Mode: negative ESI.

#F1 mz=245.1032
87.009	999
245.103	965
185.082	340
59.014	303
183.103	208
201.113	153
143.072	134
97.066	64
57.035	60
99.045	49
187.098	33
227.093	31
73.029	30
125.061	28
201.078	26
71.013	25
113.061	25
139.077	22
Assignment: The ion is C11H17O6-. Retention time: 5.8 min. Collision energy 28.
Peaks:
- 57.035 C3H5O-
- 59.014 C2H3O2-
- 87.009 C3H3O3-
- 97.066 C6H9O-
- 99.045 C5H7O2-
- 143.072 C7H11O3-
- 183.103 C10H15O3-
- 185.082 C9H13O4-
- 201.113 C10H17O4-
- 245.103 C11H17O6- precursor

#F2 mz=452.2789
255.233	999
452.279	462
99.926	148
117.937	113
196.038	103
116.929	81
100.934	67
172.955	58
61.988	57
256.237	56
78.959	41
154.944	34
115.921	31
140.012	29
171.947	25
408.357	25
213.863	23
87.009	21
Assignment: [M-H]- of LPE 16:0, C21H44NO7P (rule-based lipid annotation). Retention time: 5.8 min. Collision energy 28.
Peaks:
- 78.959 O3P-
- 196.038 C5H11NO5P-
- 255.233 C16H31O2-
- 452.279 C21H43NO7P- precursor

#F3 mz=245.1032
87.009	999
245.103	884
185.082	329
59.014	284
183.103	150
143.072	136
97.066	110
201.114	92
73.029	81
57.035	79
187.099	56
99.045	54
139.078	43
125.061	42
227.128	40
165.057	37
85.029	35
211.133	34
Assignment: The ion is C11H17O6-. Retention time: 5.7 min. Collision energy 28.
Peaks:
- 57.035 C3H5O-
- 59.014 C2H3O2-
- 73.029 C3H5O2-
- 87.009 C3H3O3-
- 97.066 C6H9O-
- 99.045 C5H7O2-
- 125.061 C7H9O2-
- 143.072 C7H11O3-
- 183.103 C10H15O3-
- 185.082 C9H13O4-
- 187.099 C9H15O4-
- 201.114 C10H17O4-
- 245.103 C11H17O6- precursor

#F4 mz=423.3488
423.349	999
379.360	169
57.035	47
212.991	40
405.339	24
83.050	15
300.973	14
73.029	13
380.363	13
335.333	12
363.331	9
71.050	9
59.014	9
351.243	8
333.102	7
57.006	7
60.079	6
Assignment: Ion C26H47O4-, likely [M-H]- of C26H48O4; structure open. Class: Fatty Acyls. Retention time: 5.5 min. Collision energy 28.
Peaks:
- 57.035 C3H5O-
- 59.014 C2H3O2-
- 71.050 C4H7O-
- 73.029 C3H5O2-
- 83.050 C5H7O-
- 335.333 C23H43O-
- 379.360 C25H47O2-
- 405.339 C26H45O3-
- 423.349 C26H47O4- precursor

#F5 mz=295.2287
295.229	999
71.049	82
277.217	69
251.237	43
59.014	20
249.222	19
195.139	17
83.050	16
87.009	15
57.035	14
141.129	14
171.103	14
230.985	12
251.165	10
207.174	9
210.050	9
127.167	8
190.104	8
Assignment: The ion is C18H31O3-. Retention time: 5.7 min. Collision energy 28.
Peaks:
- 57.035 C3H5O-
- 59.014 C2H3O2-
- 71.049 C4H7O-
- 83.050 C5H7O-
- 87.009 C3H3O3-
- 141.129 C9H17O-
- 171.103 C9H15O3-
- 195.139 C12H19O2-
- 249.222 C17H29O-
- 251.165 C15H23O3-
- 277.217 C18H29O2-
- 295.229 C18H31O3- precursor

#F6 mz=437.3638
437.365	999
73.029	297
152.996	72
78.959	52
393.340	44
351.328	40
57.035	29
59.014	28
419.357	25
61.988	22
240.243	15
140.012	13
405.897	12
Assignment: The ion is C27H49O4-. Retention time: 5.6 min. Collision energy 28.
Peaks:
- 57.035 C3H5O-
- 59.014 C2H3O2-
- 73.029 C3H5O2-
- 351.328 C23H43O2-
- 437.365 C27H49O4- precursor

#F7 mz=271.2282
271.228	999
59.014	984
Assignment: The ion is C16H31O3-. Retention time: 5.7 min. Collision energy 28.
Peaks:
- 59.014 C2H3O2-
- 271.228 C16H31O3- precursor

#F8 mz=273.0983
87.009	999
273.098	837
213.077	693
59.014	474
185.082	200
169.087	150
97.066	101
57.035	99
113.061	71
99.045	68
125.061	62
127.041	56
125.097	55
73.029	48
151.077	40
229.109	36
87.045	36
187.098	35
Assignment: The ion is C12H17O7-. Retention time: 5.8 min. Collision energy 28.
Peaks:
- 57.035 C3H5O-
- 59.014 C2H3O2-
- 73.029 C3H5O2-
- 87.009 C3H3O3-
- 97.066 C6H9O-
- 99.045 C5H7O2-
- 113.061 C6H9O2-
- 125.061 C7H9O2-
- 125.097 C8H13O-
- 127.041 C6H7O3-
- 151.077 C9H11O2-
- 169.087 C9H13O3-
- 185.082 C9H13O4-
- 213.077 C10H13O5-
- 273.098 C12H17O7- precursor

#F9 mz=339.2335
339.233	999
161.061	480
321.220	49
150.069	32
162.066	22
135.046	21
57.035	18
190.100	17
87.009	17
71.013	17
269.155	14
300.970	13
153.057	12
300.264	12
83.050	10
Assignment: Ion C23H31O2-, likely [M-H]- of C23H32O2; structure open. Retention time: 5.6 min. Collision energy 28.
Peaks:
- 135.046 C8H7O2-
- 161.061 C10H9O2-
- 339.233 C23H31O2- precursor

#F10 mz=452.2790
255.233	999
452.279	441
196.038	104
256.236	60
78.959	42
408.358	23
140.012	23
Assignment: Fragments are those of a lysophosphatidylethanolamine. Mass fits LPE 16:0, C21H44NO7P, as [M-H]-. The spectrum gives chain length, not branching or attachment site. Retention time: 5.6 min. Collision energy 28.
Peaks:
- 78.959 O3P-
- 196.038 C5H11NO5P-
- 255.233 C16H31O2-
- 452.279 C21H43NO7P- precursor

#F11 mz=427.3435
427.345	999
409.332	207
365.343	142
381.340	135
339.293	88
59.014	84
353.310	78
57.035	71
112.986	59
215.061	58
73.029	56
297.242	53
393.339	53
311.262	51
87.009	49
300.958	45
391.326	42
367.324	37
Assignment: The ion is C25H47O5-. Retention time: 5.7 min. Collision energy 28.
Peaks:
- 57.035 C3H5O-
- 59.014 C2H3O2-
- 73.029 C3H5O2-
- 87.009 C3H3O3-
- 365.343 C24H45O2-
- 381.340 C24H45O3-
- 409.332 C25H45O4-
- 427.345 C25H47O5- precursor

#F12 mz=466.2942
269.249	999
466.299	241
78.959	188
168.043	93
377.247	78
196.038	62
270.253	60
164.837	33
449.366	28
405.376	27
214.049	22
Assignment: Lipid: LPE 17:0 (C22H46NO7P, [M-H]-). Retention time: 5.8 min. Collision energy 28.
Peaks:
- 78.959 O3P-
- 168.043 C4H11NO4P-
- 196.038 C5H11NO5P-
- 269.249 C17H33O2-
- 377.247 C19H38O5P-
- 466.299 C22H45NO7P- precursor

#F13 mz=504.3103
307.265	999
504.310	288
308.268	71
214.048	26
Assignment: Lipid: LPE 20:2 (C25H48NO7P, [M-H]-). The chain is known only by its carbons and double bonds. Retention time: 5.6 min. Collision energy 28.
Peaks:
- 307.265 C20H35O2-
- 504.310 C25H47NO7P- precursor

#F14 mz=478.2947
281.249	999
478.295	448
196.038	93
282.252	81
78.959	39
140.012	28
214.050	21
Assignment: Lipid: LPE 18:1 (C23H46NO7P, [M-H]-). Retention time: 5.7 min. Collision energy 28.
Peaks:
- 196.038 C5H11NO5P-
- 281.249 C18H33O2-
- 478.295 C23H45NO7P- precursor

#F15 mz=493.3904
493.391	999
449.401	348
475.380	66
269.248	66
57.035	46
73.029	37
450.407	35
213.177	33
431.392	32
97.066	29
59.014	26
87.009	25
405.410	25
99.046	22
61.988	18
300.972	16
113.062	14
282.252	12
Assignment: Ion C30H53O5-, likely [M-H]- of C30H54O5; structure open. Retention time: 5.8 min. Collision energy 28.
Peaks:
- 57.035 C3H5O-
- 59.014 C2H3O2-
- 73.029 C3H5O2-
- 87.009 C3H3O3-
- 97.066 C6H9O-
- 99.046 C5H7O2-
- 113.062 C6H9O2-
- 269.248 C17H33O2-
- 405.410 C28H53O-
- 431.392 C29H51O2-
- 449.401 C29H53O3-
- 475.380 C30H51O4-
- 493.391 C30H53O5- precursor

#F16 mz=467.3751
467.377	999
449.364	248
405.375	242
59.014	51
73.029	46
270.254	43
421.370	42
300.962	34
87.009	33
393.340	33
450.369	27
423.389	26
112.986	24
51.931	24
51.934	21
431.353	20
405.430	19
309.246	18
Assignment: The ion is C28H51O5-. Retention time: 5.6 min. Collision energy 28.
Peaks:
- 59.014 C2H3O2-
- 73.029 C3H5O2-
- 87.009 C3H3O3-
- 405.375 C27H49O2-
- 421.370 C27H49O3-
- 431.353 C28H47O3-
- 449.364 C28H49O4-
- 467.377 C28H51O5- precursor

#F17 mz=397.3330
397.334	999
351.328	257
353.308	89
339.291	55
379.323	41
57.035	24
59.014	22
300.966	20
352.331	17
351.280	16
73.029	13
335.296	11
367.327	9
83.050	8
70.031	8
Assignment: The ion is C24H45O4-. Retention time: 5.5 min. Collision energy 28.
Peaks:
- 57.035 C3H5O-
- 59.014 C2H3O2-
- 73.029 C3H5O2-
- 335.296 C22H39O2-
- 339.291 C21H39O3-
- 351.328 C23H43O2-
- 353.308 C22H41O3-
- 379.323 C24H43O3-
- 397.334 C24H45O4- precursor

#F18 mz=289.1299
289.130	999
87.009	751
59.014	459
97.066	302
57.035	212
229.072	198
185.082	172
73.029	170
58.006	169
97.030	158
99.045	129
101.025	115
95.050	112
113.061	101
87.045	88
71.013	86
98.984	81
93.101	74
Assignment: Tentative composition C13H21O7-. Retention time: 5.8 min. Collision energy 28.
Peaks:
- 57.035 C3H5O-
- 59.014 C2H3O2-
- 71.013 C3H3O2-
- 73.029 C3H5O2-
- 87.009 C3H3O3-
- 87.045 C4H7O2-
- 95.050 C6H7O-
- 97.030 C5H5O2-
- 97.066 C6H9O-
- 99.045 C5H7O2-
- 101.025 C4H5O3-
- 113.061 C6H9O2-
- 185.082 C9H13O4-
- 229.072 C10H13O6-
- 289.130 C13H21O7- precursor

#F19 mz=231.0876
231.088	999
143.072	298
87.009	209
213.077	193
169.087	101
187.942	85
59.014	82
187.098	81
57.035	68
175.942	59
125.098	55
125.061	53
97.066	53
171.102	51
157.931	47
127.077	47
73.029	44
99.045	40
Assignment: The ion is C10H15O6-. Retention time: 5.8 min. Collision energy 28.
Peaks:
- 57.035 C3H5O-
- 59.014 C2H3O2-
- 73.029 C3H5O2-
- 87.009 C3H3O3-
- 97.066 C6H9O-
- 99.045 C5H7O2-
- 125.061 C7H9O2-
- 125.098 C8H13O-
- 127.077 C7H11O2-
- 143.072 C7H11O3-
- 169.087 C9H13O3-
- 187.098 C9H15O4-
- 213.077 C10H13O5-
- 231.088 C10H15O6- precursor

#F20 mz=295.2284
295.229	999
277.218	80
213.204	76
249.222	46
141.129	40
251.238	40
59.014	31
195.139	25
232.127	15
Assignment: The ion is C18H31O3-. Class: Fatty Acyls. Retention time: 5.5 min. Collision energy 28.
Peaks:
- 59.014 C2H3O2-
- 141.129 C9H17O-
- 195.139 C12H19O2-
- 249.222 C17H29O-
- 251.238 C17H31O-
- 277.218 C18H29O2-
- 295.229 C18H31O3- precursor

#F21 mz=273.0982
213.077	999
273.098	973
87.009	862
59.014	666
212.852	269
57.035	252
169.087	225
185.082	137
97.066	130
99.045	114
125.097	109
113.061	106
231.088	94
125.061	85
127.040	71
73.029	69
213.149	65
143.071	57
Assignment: The ion is C12H17O7-. Retention time: 5.6 min. Collision energy 28.
Peaks:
- 57.035 C3H5O-
- 59.014 C2H3O2-
- 73.029 C3H5O2-
- 87.009 C3H3O3-
- 97.066 C6H9O-
- 99.045 C5H7O2-
- 113.061 C6H9O2-
- 125.061 C7H9O2-
- 125.097 C8H13O-
- 127.040 C6H7O3-
- 143.071 C7H11O3-
- 169.087 C9H13O3-
- 185.082 C9H13O4-
- 213.077 C10H13O5-
- 231.088 C10H15O6-
- 273.098 C12H17O7- precursor

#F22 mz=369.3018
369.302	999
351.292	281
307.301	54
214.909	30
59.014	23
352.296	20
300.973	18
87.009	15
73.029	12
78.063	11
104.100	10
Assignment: The ion is C22H41O4-. Retention time: 5.6 min. Collision energy 28.
Peaks:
- 59.014 C2H3O2-
- 73.029 C3H5O2-
- 87.009 C3H3O3-
- 307.301 C21H39O-
- 351.292 C22H39O3-
- 369.302 C22H41O4- precursor

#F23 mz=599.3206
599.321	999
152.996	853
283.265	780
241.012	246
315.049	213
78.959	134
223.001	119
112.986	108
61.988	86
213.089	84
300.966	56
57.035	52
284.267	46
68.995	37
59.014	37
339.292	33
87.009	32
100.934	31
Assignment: lysophosphatidylinositol; LPI 18:0; C27H53O12P; [M-H]-. Branching and the place of the chain on the backbone are not determined. Retention time: 5.6 min. Collision energy 28.
Peaks:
- 57.035 C3H5O-
- 59.014 C2H3O2-
- 78.959 O3P-
- 152.996 C3H6O5P-
- 213.089 C7H18O5P-
- 241.012 C6H10O8P-
- 283.265 C18H35O2-
- 315.049 C9H16O10P-
- 599.321 C27H52O12P- precursor

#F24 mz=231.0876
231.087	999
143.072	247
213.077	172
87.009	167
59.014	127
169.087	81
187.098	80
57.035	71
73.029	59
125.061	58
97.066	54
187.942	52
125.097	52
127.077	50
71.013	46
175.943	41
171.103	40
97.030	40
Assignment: The ion is C10H15O6-. Retention time: 5.6 min. Collision energy 28.
Peaks:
- 57.035 C3H5O-
- 59.014 C2H3O2-
- 73.029 C3H5O2-
- 87.009 C3H3O3-
- 97.030 C5H5O2-
- 97.066 C6H9O-
- 125.061 C7H9O2-
- 125.097 C8H13O-
- 127.077 C7H11O2-
- 143.072 C7H11O3-
- 169.087 C9H13O3-
- 187.098 C9H15O4-
- 213.077 C10H13O5-
- 231.087 C10H15O6- precursor

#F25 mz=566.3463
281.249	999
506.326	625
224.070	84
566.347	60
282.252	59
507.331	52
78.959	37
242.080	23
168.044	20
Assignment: Lipid: LPC 18:1 (C26H52NO7P, [M+HCOO]-). Retention time: 5.7 min. Collision energy 28.
Peaks:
- 224.070 C7H15NO5P-
- 281.249 C18H33O2-
- 506.326 C25H49NO7P-
- 566.347 C27H53NO9P- precursor

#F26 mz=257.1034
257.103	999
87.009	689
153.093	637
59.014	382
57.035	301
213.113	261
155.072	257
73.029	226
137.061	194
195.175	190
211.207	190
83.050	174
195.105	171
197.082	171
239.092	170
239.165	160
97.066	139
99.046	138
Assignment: The ion is C12H17O6-. Retention time: 5.6 min. Collision energy 28.
Peaks:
- 57.035 C3H5O-
- 59.014 C2H3O2-
- 73.029 C3H5O2-
- 83.050 C5H7O-
- 87.009 C3H3O3-
- 97.066 C6H9O-
- 99.046 C5H7O2-
- 137.061 C8H9O2-
- 153.093 C9H13O2-
- 155.072 C8H11O3-
- 197.082 C10H13O4-
- 213.113 C11H17O4-
- 239.092 C12H15O5-
- 257.103 C12H17O6- precursor

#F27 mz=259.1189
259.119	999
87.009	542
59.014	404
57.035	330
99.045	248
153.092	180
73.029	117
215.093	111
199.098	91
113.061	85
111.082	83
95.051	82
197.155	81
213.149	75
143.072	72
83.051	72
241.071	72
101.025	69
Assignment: The ion is C12H19O6-. Retention time: 5.7 min. Collision energy 28.
Peaks:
- 57.035 C3H5O-
- 59.014 C2H3O2-
- 73.029 C3H5O2-
- 83.051 C5H7O-
- 87.009 C3H3O3-
- 95.051 C6H7O-
- 99.045 C5H7O2-
- 101.025 C4H5O3-
- 111.082 C7H11O-
- 113.061 C6H9O2-
- 143.072 C7H11O3-
- 153.092 C9H13O2-
- 199.098 C10H15O4-
- 215.093 C10H15O5-
- 259.119 C12H19O6- precursor

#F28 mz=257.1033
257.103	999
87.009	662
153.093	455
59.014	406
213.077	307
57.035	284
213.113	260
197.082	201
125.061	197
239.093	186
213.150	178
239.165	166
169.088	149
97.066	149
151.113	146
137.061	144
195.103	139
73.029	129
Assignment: The ion is C12H17O6-. Retention time: 5.8 min. Collision energy 28.
Peaks:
- 57.035 C3H5O-
- 59.014 C2H3O2-
- 73.029 C3H5O2-
- 87.009 C3H3O3-
- 97.066 C6H9O-
- 125.061 C7H9O2-
- 137.061 C8H9O2-
- 151.113 C10H15O-
- 153.093 C9H13O2-
- 169.088 C9H13O3-
- 195.103 C11H15O3-
- 197.082 C10H13O4-
- 213.077 C10H13O5-
- 213.113 C11H17O4-
- 239.093 C12H15O5-
- 257.103 C12H17O6- precursor

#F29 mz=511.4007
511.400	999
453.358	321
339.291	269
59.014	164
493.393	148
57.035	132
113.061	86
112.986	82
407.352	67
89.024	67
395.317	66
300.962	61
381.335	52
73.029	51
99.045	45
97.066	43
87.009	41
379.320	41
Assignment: The ion is C30H55O6-. Retention time: 5.6 min. Collision energy 28.
Peaks:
- 57.035 C3H5O-
- 59.014 C2H3O2-
- 87.009 C3H3O3-
- 89.024 C3H5O3-
- 97.066 C6H9O-
- 99.045 C5H7O2-
- 113.061 C6H9O2-
- 339.291 C21H39O3-
- 395.317 C24H43O4-
- 407.352 C26H47O3-
- 453.358 C27H49O5-
- 511.400 C30H55O6- precursor

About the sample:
Organism: Mus musculus
MS platform: Thermo Q Exactive HF hybrid Orbitrap
Study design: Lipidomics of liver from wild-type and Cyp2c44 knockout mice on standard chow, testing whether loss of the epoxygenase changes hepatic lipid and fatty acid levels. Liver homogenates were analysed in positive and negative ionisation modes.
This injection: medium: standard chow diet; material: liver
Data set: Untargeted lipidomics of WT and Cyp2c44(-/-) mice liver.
